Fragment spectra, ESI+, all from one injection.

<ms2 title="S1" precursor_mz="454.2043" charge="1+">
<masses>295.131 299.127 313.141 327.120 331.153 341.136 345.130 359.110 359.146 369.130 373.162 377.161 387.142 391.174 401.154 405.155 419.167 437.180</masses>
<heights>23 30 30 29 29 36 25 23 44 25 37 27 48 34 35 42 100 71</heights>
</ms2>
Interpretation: C22H32NO9+; most likely C22H28O9 as [M+NH4]+. No structure assigned. Confidence 0.95. Retention 6.0 min.

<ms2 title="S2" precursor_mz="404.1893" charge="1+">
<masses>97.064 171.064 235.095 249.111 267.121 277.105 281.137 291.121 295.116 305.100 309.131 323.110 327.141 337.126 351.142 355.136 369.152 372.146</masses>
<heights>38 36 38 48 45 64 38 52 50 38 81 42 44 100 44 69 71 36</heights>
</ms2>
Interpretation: C18H30NO9+; most likely C18H26O9 as [M+NH4]+. No structure assigned. Confidence 0.94. Retention 6.0 min.

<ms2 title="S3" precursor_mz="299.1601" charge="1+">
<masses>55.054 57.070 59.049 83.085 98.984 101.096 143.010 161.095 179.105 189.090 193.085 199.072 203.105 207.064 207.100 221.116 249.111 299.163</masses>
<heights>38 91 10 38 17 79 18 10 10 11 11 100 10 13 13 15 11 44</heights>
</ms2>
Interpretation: Ion formula C12H28O6P+; adduct and structure open. Class: Organic phosphoric acids and derivatives. Confidence 0.99. Retention 6.0 min.

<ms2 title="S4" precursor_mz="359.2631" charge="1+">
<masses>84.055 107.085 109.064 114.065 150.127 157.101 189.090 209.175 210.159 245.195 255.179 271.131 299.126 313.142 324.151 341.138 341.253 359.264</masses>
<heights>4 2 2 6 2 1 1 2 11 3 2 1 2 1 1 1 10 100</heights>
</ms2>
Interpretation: C17H35N4O4+; most likely C17H34N4O4 as [M+H]+. No structure assigned. Confidence 0.79. Retention 6.0 min.

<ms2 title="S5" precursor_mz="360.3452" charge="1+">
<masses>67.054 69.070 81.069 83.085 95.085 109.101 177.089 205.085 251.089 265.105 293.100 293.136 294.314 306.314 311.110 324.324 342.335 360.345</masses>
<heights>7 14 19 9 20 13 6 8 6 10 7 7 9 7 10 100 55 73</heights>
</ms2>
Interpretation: C21H46NO3+; most likely C21H45NO3 as [M+H]+. No structure assigned. Confidence 0.95. Retention 6.1 min.

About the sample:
Source given for the study: environmental samples
This injection: method: laboratory 30; material: marine dissolved organic matter, PPL extract; extract: PPL solid-phase extraction
Project: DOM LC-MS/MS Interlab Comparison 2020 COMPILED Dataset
